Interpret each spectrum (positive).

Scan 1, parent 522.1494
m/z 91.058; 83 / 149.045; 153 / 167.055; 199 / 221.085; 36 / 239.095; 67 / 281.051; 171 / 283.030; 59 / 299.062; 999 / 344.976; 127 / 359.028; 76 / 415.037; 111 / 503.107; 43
No confident match or formula. It comes off at 9.3 min.

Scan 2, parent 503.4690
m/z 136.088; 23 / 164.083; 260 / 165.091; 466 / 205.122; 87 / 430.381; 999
No annotation. It comes off at 9.4 min.

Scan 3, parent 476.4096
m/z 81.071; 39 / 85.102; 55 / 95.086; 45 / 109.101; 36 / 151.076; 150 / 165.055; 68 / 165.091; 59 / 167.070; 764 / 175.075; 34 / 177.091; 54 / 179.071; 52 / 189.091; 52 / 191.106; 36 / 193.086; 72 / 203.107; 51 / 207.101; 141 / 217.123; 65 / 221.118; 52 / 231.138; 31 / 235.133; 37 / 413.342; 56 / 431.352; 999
Best formula C30H53NO3 as [M+H]+; not identified further. It comes off at 9.2 min.
Peak formulas, by exact mass: m/z 431.352 C28H47O3+ loss of C2H7N; m/z 413.342 C28H45O2+ loss of C2H9NO; m/z 221.118 C13H17O3+; m/z 217.123 C14H17O2+; m/z 207.101 C12H15O3+; m/z 203.107 C13H15O2+; m/z 193.086 C11H13O3+; m/z 189.091 C12H13O2+; m/z 179.071 C10H11O3+; m/z 177.091 C11H13O2+; m/z 167.070 C9H11O3+; m/z 165.091 C10H13O2+; m/z 165.055 C9H9O3+; m/z 151.076 C9H11O2+; m/z 95.086 C7H11+; m/z 85.102 C6H13+

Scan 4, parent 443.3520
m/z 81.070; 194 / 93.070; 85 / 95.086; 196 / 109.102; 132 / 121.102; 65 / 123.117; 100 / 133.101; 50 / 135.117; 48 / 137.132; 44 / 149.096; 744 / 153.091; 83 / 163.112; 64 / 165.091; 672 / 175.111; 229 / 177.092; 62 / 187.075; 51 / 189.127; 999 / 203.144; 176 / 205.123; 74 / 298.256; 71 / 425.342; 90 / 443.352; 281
The ion is C29H47O3+. (p = 0.98). It comes off at 7.9 min.
Peak formulas, by exact mass: m/z 443.352 precursor; m/z 425.342 C29H45O2+ loss of H2O; m/z 205.123 C13H17O2+; m/z 203.144 C14H19O+; m/z 189.127 C13H17O+; m/z 187.075 C12H11O2+; m/z 177.092 C11H13O2+; m/z 175.111 C12H15O+; m/z 165.091 C10H13O2+; m/z 163.112 C11H15O+; m/z 153.091 C9H13O2+; m/z 149.096 C10H13O+; m/z 137.132 C10H17+; m/z 135.117 C10H15+; m/z 133.101 C10H13+; m/z 123.117 C9H15+; m/z 109.102 C8H13+; m/z 95.086 C7H11+; m/z 93.070 C7H9+; m/z 81.070 C6H9+

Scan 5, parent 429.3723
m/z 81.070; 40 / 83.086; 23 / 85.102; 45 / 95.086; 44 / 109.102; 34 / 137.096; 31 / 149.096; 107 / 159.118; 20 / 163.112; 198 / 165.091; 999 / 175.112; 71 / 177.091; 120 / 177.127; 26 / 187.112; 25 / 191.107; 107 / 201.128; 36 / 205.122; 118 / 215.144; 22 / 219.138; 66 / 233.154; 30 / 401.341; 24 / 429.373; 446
The ion is C29H49O2+. Class: Prenol lipids. (p = 0.98). It comes off at 9.4 min.
Peak formulas, by exact mass: m/z 429.373 precursor; m/z 219.138 C14H19O2+; m/z 205.122 C13H17O2+; m/z 191.107 C12H15O2+; m/z 177.091 C11H13O2+; m/z 175.112 C12H15O+; m/z 165.091 C10H13O2+; m/z 163.112 C11H15O+; m/z 149.096 C10H13O+; m/z 95.086 C7H11+; m/z 85.102 C6H13+; m/z 81.070 C6H9+

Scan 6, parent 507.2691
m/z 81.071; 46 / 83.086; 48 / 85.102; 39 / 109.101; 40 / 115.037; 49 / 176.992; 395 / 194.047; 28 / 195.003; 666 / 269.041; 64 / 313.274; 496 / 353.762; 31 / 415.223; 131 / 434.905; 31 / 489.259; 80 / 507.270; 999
[M+Na]+ of LPG 16:0, C22H45O9P. (p = 0.93). It comes off at 8.2 min.
Peak formulas, by exact mass: m/z 507.270 precursor; m/z 489.259 C22H43NaO8P+ loss of H2O; m/z 415.223 C19H37NaO6P+ loss of C3H8O3; m/z 313.274 C19H37O3+ loss of C3H8NaO6P; m/z 269.041 C6H15NaO8P+; m/z 195.003 C3H9NaO6P+; m/z 176.992 C3H7NaO5P+; m/z 115.037 C3H8NaO3+; m/z 109.101 C8H13+; m/z 85.102 C6H13+; m/z 83.086 C6H11+; m/z 81.071 C6H9+

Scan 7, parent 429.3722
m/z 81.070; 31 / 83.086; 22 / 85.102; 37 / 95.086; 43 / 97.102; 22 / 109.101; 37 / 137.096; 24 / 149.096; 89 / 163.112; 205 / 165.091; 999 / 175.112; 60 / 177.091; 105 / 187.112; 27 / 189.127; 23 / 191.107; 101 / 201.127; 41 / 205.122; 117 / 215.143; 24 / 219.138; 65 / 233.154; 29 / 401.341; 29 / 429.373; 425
The ion is C29H49O2+. Class: Prenol lipids. (p = 0.98). It comes off at 9.5 min.
Peak formulas, by exact mass: m/z 429.373 precursor; m/z 219.138 C14H19O2+; m/z 205.122 C13H17O2+; m/z 201.127 C14H17O+; m/z 191.107 C12H15O2+; m/z 177.091 C11H13O2+; m/z 175.112 C12H15O+; m/z 165.091 C10H13O2+; m/z 163.112 C11H15O+; m/z 149.096 C10H13O+; m/z 95.086 C7H11+

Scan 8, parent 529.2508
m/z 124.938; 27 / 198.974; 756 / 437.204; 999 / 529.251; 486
Unknown. It comes off at 8.1 min.

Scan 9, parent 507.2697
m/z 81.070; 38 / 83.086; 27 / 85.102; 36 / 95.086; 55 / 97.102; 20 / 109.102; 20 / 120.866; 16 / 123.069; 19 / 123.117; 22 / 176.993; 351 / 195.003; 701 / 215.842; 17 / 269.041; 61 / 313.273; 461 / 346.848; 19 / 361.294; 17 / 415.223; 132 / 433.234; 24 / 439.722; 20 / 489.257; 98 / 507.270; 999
[M+Na]+ of LPG 16:0, C22H45O9P. (p = 0.93). It comes off at 8.1 min.
Peak formulas, by exact mass: m/z 507.270 precursor; m/z 415.223 C19H37NaO6P+ loss of C3H8O3; m/z 313.273 C19H37O3+ loss of C3H8NaO6P; m/z 269.041 C6H15NaO8P+; m/z 195.003 C3H9NaO6P+; m/z 176.993 C3H7NaO5P+; m/z 95.086 C7H11+; m/z 85.102 C6H13+; m/z 81.070 C6H9+

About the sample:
Sample origin: Mus musculus
Mass spectrometer: Q Exactive
Run details: health: healthy; treatment: iron-deficient diet; extract: methanol-water (4:1); diet phase: returned to normal diet; material: feces; time: day 26; method: C18 reverse phase, ESI positive, Q Exactive, microflow
Study: 09182020 Mouse diet study microflow
Keywords: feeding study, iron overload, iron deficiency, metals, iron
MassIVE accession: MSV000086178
